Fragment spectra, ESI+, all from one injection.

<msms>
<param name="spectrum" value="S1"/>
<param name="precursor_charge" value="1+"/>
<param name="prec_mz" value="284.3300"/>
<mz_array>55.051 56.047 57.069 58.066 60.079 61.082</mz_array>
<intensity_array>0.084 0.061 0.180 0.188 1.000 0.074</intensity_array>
<ann>"" "" "C4H9+" "C3H8N+" "C3H10N+" ""</ann>
</msms>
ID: C19H42N+; most likely C19H42N as [M]+. No structure assigned. Estimated probability 0.97. RT = 179 s.
Ranked candidates for C19H42N [M]+: cetrimonium, CCCCCCCCCCCCCCCC[N+](C)(C)C 0.17; none of these 0.83

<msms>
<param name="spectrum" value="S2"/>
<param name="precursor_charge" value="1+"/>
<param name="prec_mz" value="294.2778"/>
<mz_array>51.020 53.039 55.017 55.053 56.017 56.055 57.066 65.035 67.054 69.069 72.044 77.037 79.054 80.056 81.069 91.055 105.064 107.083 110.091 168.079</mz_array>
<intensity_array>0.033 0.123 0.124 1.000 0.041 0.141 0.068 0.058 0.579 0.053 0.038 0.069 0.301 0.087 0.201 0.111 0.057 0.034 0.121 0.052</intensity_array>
<ann>"" "C4H5+" "C3H3O+" "C4H7+" "" "" "" "" "C5H7+" "C5H9+" "" "C6H5+" "C6H7+" "" "C6H9+" "C7H7+" "" "" "" ""</ann>
</msms>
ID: The ion is C19H36NO+. Estimated probability 1.00. RT = 157 s

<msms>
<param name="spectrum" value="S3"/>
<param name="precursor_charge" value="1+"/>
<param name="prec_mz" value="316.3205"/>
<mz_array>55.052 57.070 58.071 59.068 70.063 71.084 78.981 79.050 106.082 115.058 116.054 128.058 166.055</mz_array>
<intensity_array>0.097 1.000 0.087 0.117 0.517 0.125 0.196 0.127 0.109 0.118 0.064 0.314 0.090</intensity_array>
<ann>"C4H7+" "C4H9+" "" "" "" "C5H11+" "" "" "" "" "" "" ""</ann>
</msms>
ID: The ion is C19H42NO2+. Likely class: Fatty Acyls. Estimated probability 0.91. RT = 149 s

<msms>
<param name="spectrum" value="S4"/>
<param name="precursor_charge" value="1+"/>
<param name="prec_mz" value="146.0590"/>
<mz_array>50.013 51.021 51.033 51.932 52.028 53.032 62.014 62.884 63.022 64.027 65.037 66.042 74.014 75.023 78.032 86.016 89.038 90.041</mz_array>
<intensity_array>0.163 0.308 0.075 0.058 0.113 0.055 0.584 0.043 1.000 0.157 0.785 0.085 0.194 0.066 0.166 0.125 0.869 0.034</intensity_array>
<ann>"" "C4H3+ (loss of C5H5NO)" "" "" "" "" "" "" "C5H3+ (loss of C4H5NO)" "" "C5H5+ (loss of C4H3NO)" "" "" "" "C5H4N+ (loss of C4H4O)" "" "C7H5+ (loss of C2H3NO)" ""</ann>
</msms>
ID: The ion is C9H8NO+. Estimated probability 1.00. RT = 90 s

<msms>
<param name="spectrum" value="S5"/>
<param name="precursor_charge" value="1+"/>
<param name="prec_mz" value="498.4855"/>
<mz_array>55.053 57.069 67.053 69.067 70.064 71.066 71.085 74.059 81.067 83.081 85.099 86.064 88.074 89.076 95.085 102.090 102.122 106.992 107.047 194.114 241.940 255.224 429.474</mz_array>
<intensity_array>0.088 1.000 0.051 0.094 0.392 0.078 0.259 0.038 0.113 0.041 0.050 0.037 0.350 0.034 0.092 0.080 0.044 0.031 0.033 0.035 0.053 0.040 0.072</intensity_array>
<ann>"C4H7+" "C4H9+" "C5H7+" "" "" "" "C5H11+" "" "" "" "" "" "" "" "C7H11+" "" "" "" "" "" "" "" ""</ann>
</msms>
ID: The ion is C31H64NO3+. Estimated probability 0.93. RT = 167 s

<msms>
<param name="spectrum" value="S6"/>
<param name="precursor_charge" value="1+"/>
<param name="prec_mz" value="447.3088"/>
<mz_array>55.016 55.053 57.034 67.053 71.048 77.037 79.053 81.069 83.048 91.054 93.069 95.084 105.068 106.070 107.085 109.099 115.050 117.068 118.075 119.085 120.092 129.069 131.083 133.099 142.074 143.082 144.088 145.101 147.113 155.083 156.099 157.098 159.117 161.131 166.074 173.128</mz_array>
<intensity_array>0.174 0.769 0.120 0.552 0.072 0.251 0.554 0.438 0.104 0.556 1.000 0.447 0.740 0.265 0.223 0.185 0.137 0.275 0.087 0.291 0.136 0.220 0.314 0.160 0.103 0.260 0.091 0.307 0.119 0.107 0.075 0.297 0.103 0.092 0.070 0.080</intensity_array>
<ann>"" "C4H7+" "C3H5O+" "C5H7+" "C4H7O+" "C6H5+" "C6H7+" "C6H9+" "C5H7O+" "C7H7+" "C7H9+" "C7H11+" "C8H9+" "" "C8H11+" "" "" "C9H9+" "" "C9H11+" "" "C10H9+" "" "C10H13+" "" "" "" "C11H13+" "" "" "" "" "C12H15+" "C12H17+" "" ""</ann>
</msms>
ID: C27H43O5+; most likely C27H42O5 as [M+H]+. No structure assigned. Estimated probability 0.86. RT = 133 s

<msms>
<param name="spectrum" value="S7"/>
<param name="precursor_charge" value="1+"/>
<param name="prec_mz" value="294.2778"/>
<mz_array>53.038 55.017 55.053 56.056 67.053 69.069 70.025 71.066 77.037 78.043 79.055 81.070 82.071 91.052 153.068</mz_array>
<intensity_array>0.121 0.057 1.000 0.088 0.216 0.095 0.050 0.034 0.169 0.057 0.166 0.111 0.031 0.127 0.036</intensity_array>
<ann>"C4H5+" "C3H3O+" "C4H7+" "" "C5H7+" "C5H9+" "" "" "C6H5+" "" "C6H7+" "C6H9+" "" "C7H7+" ""</ann>
</msms>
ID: The ion is C19H36NO+. Estimated probability 1.00. RT = 157 s

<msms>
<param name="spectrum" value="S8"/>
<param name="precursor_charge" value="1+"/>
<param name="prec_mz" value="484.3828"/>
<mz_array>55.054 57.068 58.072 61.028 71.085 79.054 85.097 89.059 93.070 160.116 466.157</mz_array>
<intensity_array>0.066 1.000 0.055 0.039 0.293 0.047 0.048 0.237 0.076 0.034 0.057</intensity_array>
<ann>"C4H7+" "C4H9+" "" "" "C5H11+" "C6H7+" "" "C4H9O2+" "C7H9+" "" ""</ann>
</msms>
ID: C24H54NO8+; most likely C24H50O8 as [M+NH4]+. No structure assigned. Estimated probability 0.90. RT = 144 s.
Ranked candidates for C24H50O8 [M+NH4]+: CCCCCCCCCCOCCOCCOCCOCCOCCOCCOCCO 0.50; CC(C)CCCCCCCOCCOCCOCCOCCOCCOCCOCCO 0.05; CCCCCCCCOCCOCCOCCOCCOCCOCCOCCOCC 0.04; none of these 0.41

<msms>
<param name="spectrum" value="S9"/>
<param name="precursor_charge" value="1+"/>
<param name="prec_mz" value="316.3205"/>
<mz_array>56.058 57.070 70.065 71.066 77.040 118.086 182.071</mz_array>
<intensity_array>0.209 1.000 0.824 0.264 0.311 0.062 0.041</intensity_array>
<ann>"" "C4H9+" "C4H8N+" "" "" "C5H12NO2+" ""</ann>
</msms>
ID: The ion is C19H42NO2+. Estimated probability 1.00. RT = 146 s

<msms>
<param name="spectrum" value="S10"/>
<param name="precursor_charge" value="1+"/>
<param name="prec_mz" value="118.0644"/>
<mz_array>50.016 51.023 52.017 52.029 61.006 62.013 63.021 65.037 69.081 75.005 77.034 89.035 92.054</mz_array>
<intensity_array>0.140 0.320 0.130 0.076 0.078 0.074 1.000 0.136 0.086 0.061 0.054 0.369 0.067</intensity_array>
<ann>"" "C4H3+ (loss of C4H5N)" "C3H2N+ (loss of C5H6)" "" "" "" "C5H3+ (loss of C3H5N)" "C5H5+ (loss of C3H3N)" "" "" "" "" ""</ann>
</msms>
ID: The ion is C8H8N+. Estimated probability 1.00. RT = 90 s

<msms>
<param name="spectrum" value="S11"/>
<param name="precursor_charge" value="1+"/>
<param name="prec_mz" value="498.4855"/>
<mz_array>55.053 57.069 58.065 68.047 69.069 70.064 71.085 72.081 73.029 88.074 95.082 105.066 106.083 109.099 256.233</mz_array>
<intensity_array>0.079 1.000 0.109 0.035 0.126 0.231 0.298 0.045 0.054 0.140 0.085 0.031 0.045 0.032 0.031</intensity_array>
<ann>"C4H7+" "C4H9+" "" "" "C5H9+" "" "C5H11+" "" "C3H5O2+" "" "" "" "" "" ""</ann>
</msms>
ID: The ion is C31H64NO3+. Estimated probability 0.93. RT = 166 s

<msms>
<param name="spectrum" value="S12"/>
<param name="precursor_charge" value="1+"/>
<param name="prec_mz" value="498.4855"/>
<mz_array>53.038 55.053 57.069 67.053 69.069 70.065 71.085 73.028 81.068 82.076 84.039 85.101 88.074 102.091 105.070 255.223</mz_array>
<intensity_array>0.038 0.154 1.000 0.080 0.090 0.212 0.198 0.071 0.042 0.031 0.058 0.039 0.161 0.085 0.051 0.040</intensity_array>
<ann>"" "C4H7+" "C4H9+" "C5H7+" "C5H9+" "" "C5H11+" "C3H5O2+" "" "" "" "" "" "" "C8H9+" ""</ann>
</msms>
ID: The ion is C31H64NO3+. Estimated probability 0.93. RT = 159 s

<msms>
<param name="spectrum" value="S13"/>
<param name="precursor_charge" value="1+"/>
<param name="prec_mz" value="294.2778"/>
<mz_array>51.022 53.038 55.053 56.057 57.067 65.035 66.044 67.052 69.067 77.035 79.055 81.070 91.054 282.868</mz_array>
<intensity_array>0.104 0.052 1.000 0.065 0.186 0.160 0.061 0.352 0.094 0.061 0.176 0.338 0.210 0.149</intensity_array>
<ann>"C4H3+" "C4H5+" "C4H7+" "" "" "" "" "" "" "" "C6H7+" "C6H9+" "C7H7+" ""</ann>
</msms>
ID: The ion is C19H36NO+. Estimated probability 1.00. RT = 158 s

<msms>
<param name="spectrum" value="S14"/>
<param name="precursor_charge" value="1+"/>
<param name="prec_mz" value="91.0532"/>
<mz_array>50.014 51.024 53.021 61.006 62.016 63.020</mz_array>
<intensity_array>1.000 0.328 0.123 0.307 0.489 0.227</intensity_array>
<ann>"" "C4H3+ (loss of C3H4)" "" "" "" ""</ann>
</msms>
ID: Best ion formula, uncertain: C7H7+. Estimated probability 0.83. RT = 95 s

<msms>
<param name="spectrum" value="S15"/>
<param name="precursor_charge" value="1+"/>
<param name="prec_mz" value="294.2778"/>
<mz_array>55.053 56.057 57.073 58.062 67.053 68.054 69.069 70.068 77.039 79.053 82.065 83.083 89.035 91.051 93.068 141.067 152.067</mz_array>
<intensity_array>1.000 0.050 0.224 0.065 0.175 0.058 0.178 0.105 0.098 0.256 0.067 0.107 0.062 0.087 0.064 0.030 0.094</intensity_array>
<ann>"C4H7+" "" "" "" "C5H7+" "" "C5H9+" "" "C6H5+" "C6H7+" "C5H8N+" "" "" "" "C7H9+" "" ""</ann>
</msms>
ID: The ion is C19H36NO+. Estimated probability 1.00. RT = 158 s

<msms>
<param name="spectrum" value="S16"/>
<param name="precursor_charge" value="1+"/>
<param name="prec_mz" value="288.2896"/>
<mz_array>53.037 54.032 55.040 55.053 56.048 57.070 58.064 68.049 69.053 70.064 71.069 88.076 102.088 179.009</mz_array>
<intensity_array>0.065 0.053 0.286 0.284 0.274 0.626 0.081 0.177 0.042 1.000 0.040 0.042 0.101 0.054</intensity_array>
<ann>"" "" "" "C4H7+" "C3H6N+" "C4H9+" "C3H8N+" "C4H6N+" "" "C4H8N+" "" "C4H10NO+" "" ""</ann>
</msms>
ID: Level 3: related to the [M+H]+ ion of Lauryldiethanolamine, CCCCCCCCCCCCN(CCO)CCO, with +CH2 (+14.0157 Da). 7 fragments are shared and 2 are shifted. That gives C17H37NO2 ([M+H]+). The link is tentative. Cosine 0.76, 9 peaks. RT = 127 s

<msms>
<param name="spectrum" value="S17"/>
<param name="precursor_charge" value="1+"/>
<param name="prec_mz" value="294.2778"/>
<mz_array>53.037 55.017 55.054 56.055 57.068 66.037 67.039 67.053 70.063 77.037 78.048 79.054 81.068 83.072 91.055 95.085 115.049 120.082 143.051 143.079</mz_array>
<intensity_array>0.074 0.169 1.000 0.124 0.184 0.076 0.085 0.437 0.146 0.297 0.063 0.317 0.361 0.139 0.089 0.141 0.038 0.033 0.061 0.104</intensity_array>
<ann>"C4H5+" "C3H3O+" "C4H7+" "" "C4H9+" "" "" "C5H7+" "" "C6H5+" "" "C6H7+" "" "" "C7H7+" "C7H11+" "" "" "" ""</ann>
</msms>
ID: The ion is C19H36NO+. Estimated probability 1.00. RT = 158 s

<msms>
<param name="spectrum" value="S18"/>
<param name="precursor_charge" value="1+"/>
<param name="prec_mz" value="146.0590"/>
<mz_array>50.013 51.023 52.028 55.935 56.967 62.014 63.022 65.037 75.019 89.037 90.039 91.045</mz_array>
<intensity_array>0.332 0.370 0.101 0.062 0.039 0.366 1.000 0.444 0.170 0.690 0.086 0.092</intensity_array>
<ann>"" "C4H3+ (loss of C5H5NO)" "" "" "" "" "C5H3+ (loss of C4H5NO)" "C5H5+ (loss of C4H3NO)" "" "C7H5+ (loss of C2H3NO)" "" ""</ann>
</msms>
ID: The ion is C9H8NO+. Estimated probability 1.00. RT = 90 s

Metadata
Organism: Antarctic bacteria
Instrument: Agilent QTOF
Medium: CGA
Title: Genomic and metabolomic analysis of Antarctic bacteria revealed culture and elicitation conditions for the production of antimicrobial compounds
